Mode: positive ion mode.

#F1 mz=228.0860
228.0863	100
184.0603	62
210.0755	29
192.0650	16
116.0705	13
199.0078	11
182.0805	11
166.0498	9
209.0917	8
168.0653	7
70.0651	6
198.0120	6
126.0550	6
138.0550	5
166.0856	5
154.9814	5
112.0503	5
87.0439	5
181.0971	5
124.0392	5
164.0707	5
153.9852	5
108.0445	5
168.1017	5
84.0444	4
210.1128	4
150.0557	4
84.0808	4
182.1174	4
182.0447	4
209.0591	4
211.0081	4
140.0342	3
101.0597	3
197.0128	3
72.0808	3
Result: Ion C10H14NO5+, likely [M+H]+ of C10H13NO5; structure open. Retention time: 0.7 min.
Fragment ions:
- 70.0651 = C4H8N+
- 72.0808 = C4H10N+
- 84.0444 = C4H6NO+
- 84.0808 = C5H10N+
- 87.0439 = C4H7O2+
- 101.0597 = C5H9O2+
- 108.0445 = C6H6NO+
- 116.0705 = C5H10NO2+
- 124.0392 = C6H6NO2+
- 126.0550 = C6H8NO2+
- 138.0550 = C7H8NO2+ (C3H6O3 lost)
- 140.0342 = C6H6NO3+ (C4H8O2 lost)
- 150.0557 = C8H8NO2+ (C2H6O3 lost)
- 164.0707 = C9H10NO2+ (CH2O2 + H2O lost)
- 166.0498 = C8H8NO3+ (C2H6O2 lost)
- 166.0856 = C9H12NO2+ (CH2O3 lost)
- 168.0653 = C8H10NO3+ (C2H4O2 lost)
- 182.0447 = C8H8NO4+ (C2H6O lost)
- 182.0805 = C9H12NO3+ (CH2O2 lost)
- 184.0603 = C8H10NO4+ (C2H4O lost)
- 192.0650 = C10H10NO3+ (2 H2O lost)
- 210.0755 = C10H12NO4+ (H2O lost)
- 228.0863 = C10H14NO5+ precursor

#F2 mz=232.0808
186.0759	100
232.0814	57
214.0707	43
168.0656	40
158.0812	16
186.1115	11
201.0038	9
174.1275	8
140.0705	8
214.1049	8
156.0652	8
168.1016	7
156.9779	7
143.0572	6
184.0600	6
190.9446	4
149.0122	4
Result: Ion formula C9H14NO6+; adduct and structure open. Likely class: Carboxylic acids and derivatives. Retention time: 0.8 min.
Fragment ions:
- 140.0705 = C7H10NO2+ (C2H4O4 lost)
- 156.0652 = C7H10NO3+ (C2H4O3 lost)
- 158.0812 = C7H12NO3+ (C2H2O3 lost)
- 168.0656 = C8H10NO3+ (CH2O2 + H2O lost)
- 184.0600 = C8H10NO4+ (CH4O2 lost)
- 186.0759 = C8H12NO4+ (CH2O2 lost)
- 214.0707 = C9H12NO5+ (H2O lost)
- 232.0814 = C9H14NO6+ precursor

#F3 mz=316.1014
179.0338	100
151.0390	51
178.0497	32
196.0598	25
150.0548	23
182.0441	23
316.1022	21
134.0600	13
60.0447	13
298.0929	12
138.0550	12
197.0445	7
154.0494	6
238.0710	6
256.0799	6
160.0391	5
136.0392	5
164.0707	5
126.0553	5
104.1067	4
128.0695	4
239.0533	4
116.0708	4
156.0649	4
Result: Ion formula C13H18NO8+; adduct and structure open. Retention time: 0.8 min.
Fragment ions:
- 60.0447 = C2H6NO+
- 104.1067 = C5H14NO+
- 116.0708 = C5H10NO2+
- 126.0553 = C6H8NO2+
- 128.0695 = C6H10NO2+
- 134.0600 = C8H8NO+
- 136.0392 = C7H6NO2+
- 138.0550 = C7H8NO2+
- 150.0548 = C8H8NO2+
- 151.0390 = C8H7O3+
- 154.0494 = C7H8NO3+
- 156.0649 = C7H10NO3+
- 160.0391 = C9H6NO2+
- 164.0707 = C9H10NO2+
- 178.0497 = C9H8NO3+
- 179.0338 = C9H7O4+
- 182.0441 = C8H8NO4+
- 196.0598 = C9H10NO4+
- 197.0445 = C9H9O5+
- 238.0710 = C11H12NO5+ (C2H6O3 lost)
- 298.0929 = C13H16NO7+ (H2O lost)
- 316.1022 = C13H18NO8+ precursor

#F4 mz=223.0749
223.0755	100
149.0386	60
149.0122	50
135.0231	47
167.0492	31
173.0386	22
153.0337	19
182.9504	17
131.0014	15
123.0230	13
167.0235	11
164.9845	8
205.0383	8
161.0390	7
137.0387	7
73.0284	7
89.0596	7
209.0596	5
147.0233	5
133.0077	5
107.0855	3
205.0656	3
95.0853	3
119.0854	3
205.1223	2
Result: Ion formula C10H16NaO2S+; adduct and structure open. Another ion of the same compound would help confirm this. Retention time: 0.9 min.
Fragment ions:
- 73.0284 = C3H5O2+
- 95.0853 = C7H11+
- 107.0855 = C8H11+
- 119.0854 = C9H11+
- 123.0230 = C5H8NaS+
- 133.0077 = C6H6NaS+ (C4H10O2 lost)
- 135.0231 = C6H8NaS+ (C4H8O2 lost)
- 137.0387 = C6H10NaS+ (C4H6O2 lost)
- 147.0233 = C7H8NaS+ (C3H8O2 lost)
- 149.0386 = C7H10NaS+ (C3H6O2 lost)
- 153.0337 = C6H10NaOS+ (C4H6O lost)
- 161.0390 = C8H10NaS+ (C2H6O2 lost)
- 167.0492 = C7H12NaOS+ (C3H4O lost)
- 205.0656 = C10H14NaOS+ (H2O lost)
- 209.0596 = C9H14NaO2S+ (CH2 lost)
- 223.0755 = C10H16NaO2S+ precursor

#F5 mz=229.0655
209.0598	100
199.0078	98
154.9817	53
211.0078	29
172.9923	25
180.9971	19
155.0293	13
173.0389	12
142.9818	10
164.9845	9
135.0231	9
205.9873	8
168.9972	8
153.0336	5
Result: No confident match or formula. Retention time: 1.2 min.

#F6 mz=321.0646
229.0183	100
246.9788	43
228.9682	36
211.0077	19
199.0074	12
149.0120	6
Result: No confident match or formula. Retention time: 1.3 min.

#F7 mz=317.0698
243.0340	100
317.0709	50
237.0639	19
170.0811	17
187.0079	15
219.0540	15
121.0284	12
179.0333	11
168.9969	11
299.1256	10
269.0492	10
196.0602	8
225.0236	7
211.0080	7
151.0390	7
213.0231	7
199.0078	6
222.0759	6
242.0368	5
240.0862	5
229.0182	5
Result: No annotation. Retention time: 1.6 min.

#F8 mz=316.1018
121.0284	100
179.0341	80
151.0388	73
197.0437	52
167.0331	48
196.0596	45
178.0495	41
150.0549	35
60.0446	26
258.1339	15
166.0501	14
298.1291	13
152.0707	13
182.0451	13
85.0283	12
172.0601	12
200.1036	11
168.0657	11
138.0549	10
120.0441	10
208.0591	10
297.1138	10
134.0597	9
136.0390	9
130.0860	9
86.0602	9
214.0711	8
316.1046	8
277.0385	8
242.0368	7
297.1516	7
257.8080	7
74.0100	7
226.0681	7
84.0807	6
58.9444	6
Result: Tentative composition C13H18NO8+. Retention time: 2.0 min.
Possible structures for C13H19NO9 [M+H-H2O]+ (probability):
- 5-N-Acetyl-9-O-acetyl-2-deoxy-2,3-didehydro-neuraminic acid, CC(=O)NC1C(O)C=C(C(=O)O)OC1C(O)C(O)COC(C)=O (0.12)
- none of these (0.88)
Fragment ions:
- 60.0446 = C2H6NO+
- 84.0807 = C5H10N+
- 85.0283 = C4H5O2+
- 86.0602 = C4H8NO+
- 120.0441 = C7H6NO+
- 121.0284 = C7H5O2+
- 130.0860 = C6H12NO2+
- 134.0597 = C8H8NO+
- 136.0390 = C7H6NO2+
- 138.0549 = C7H8NO2+
- 150.0549 = C8H8NO2+
- 151.0388 = C8H7O3+
- 152.0707 = C8H10NO2+
- 166.0501 = C8H8NO3+
- 167.0331 = C8H7O4+
- 168.0657 = C8H10NO3+
- 172.0601 = C7H10NO4+
- 178.0495 = C9H8NO3+
- 179.0341 = C9H7O4+
- 182.0451 = C8H8NO4+
- 196.0596 = C9H10NO4+
- 197.0437 = C9H9O5+
- 214.0711 = C9H12NO5+
- 316.1046 = C13H18NO8+ precursor

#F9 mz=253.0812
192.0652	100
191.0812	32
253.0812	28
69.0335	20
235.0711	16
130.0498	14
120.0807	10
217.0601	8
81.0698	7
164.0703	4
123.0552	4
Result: Tentative composition C11H13N2O5+. Retention time: 2.1 min.
Fragment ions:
- 69.0335 = C4H5O+
- 81.0698 = C6H9+
- 120.0807 = C8H10N+
- 123.0552 = C6H7N2O+
- 130.0498 = C5H8NO3+
- 164.0703 = C9H10NO2+ (C2H3NO3 lost)
- 191.0812 = C10H11N2O2+ (CH2O3 lost)
- 192.0652 = C10H10NO3+ (CH3NO2 lost)
- 217.0601 = C11H9N2O3+ (2 H2O lost)
- 235.0711 = C11H11N2O4+ (H2O lost)
- 253.0812 = C11H13N2O5+ precursor

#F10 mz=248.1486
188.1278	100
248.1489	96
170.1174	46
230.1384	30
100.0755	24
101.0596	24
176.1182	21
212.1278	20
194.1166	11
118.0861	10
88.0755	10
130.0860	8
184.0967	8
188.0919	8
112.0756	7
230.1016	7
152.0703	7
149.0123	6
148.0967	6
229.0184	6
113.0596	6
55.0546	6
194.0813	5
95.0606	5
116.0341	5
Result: Ion C11H22NO5+, likely [M+H]+ of C11H21NO5; structure open. Retention time: 2.1 min.
Fragment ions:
- 55.0546 = C4H7+
- 88.0755 = C4H10NO+
- 100.0755 = C5H10NO+
- 101.0596 = C5H9O2+
- 112.0756 = C6H10NO+
- 113.0596 = C6H9O2+
- 116.0341 = C4H6NO3+
- 118.0861 = C5H12NO2+
- 130.0860 = C6H12NO2+
- 148.0967 = C6H14NO3+
- 152.0703 = C8H10NO2+ (C3H12O3 lost)
- 170.1174 = C9H16NO2+ (C2H6O3 lost)
- 184.0967 = C9H14NO3+ (C2H8O2 lost)
- 188.0919 = C8H14NO4+ (C3H8O lost)
- 188.1278 = C9H18NO3+ (C2H4O2 lost)
- 194.1166 = C11H16NO2+ (3 H2O lost)
- 212.1278 = C11H18NO3+ (2 H2O lost)
- 230.1384 = C11H20NO4+ (H2O lost)
- 248.1489 = C11H22NO5+ precursor

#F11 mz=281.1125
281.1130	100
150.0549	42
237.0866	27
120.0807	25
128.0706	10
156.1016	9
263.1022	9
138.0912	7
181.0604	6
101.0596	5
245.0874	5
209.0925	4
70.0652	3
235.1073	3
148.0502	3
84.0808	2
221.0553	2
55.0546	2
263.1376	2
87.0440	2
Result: Ion C13H17N2O5+, likely [M+H]+ of C13H16N2O5; structure open. Retention time: 2.2 min.
Possible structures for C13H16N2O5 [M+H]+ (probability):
- H-phe-asp-oh, NC(Cc1ccccc1)C(=O)NC(CC(=O)O)C(=O)O (0.10)
- none of these (0.90)
Fragment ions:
- 55.0546 = C4H7+
- 70.0652 = C4H8N+
- 84.0808 = C5H10N+
- 87.0440 = C4H7O2+
- 101.0596 = C5H9O2+
- 120.0807 = C8H10N+
- 128.0706 = C6H10NO2+
- 138.0912 = C8H12NO+
- 150.0549 = C8H8NO2+
- 156.1016 = C8H14NO2+
- 181.0604 = C8H9N2O3+
- 209.0925 = C10H13N2O3+ (C3H4O2 lost)
- 221.0553 = C10H9N2O4+ (C3H8O lost)
- 235.1073 = C12H15N2O3+ (CH2O2 lost)
- 237.0866 = C11H13N2O4+ (C2H4O lost)
- 263.1022 = C13H15N2O4+ (H2O lost)
- 281.1130 = C13H17N2O5+ precursor

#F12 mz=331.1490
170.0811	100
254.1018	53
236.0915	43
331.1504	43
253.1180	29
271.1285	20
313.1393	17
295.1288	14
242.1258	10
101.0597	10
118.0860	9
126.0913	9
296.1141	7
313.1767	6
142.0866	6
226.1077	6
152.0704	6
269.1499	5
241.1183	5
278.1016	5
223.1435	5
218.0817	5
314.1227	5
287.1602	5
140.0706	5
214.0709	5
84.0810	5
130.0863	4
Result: Ion C14H23N2O7+, likely [M+H]+ of C14H22N2O7; structure open. Retention time: 2.2 min.
Fragment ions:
- 84.0810 = C5H10N+
- 101.0597 = C5H9O2+
- 118.0860 = C5H12NO2+
- 126.0913 = C7H12NO+
- 130.0863 = C6H12NO2+
- 140.0706 = C7H10NO2+
- 142.0866 = C7H12NO2+
- 152.0704 = C8H10NO2+
- 170.0811 = C8H12NO3+
- 214.0709 = C9H12NO5+
- 218.0817 = C12H12NO3+
- 223.1435 = C12H19N2O2+
- 226.1077 = C11H16NO4+
- 236.0915 = C12H14NO4+ (C2H9NO3 lost)
- 241.1183 = C11H17N2O4+ (C3H6O3 lost)
- 242.1258 = C11H18N2O4+•
- 253.1180 = C12H17N2O4+ (C2H6O3 lost)
- 254.1018 = C12H16NO5+ (C2H7NO2 lost)
- 269.1499 = C13H21N2O4+ (CH2O3 lost)
- 271.1285 = C12H19N2O5+ (C2H4O2 lost)
- 278.1016 = C14H16NO5+ (2 H2O + NH3 lost)
- 287.1602 = C13H23N2O5+ (CO2 lost)
- 295.1288 = C14H19N2O5+ (2 H2O lost)
- 313.1393 = C14H21N2O6+ (H2O lost)
- 314.1227 = C14H20NO7+ (NH3 lost)
- 331.1504 = C14H23N2O7+ precursor

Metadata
Species: Capra hircus
Mass spectrometer: Q Exactive
Preparation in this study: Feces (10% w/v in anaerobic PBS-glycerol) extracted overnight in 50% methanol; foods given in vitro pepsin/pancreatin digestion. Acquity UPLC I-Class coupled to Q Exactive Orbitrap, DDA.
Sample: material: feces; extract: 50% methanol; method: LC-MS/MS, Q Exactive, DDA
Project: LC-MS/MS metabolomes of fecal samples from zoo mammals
Tags: Feces
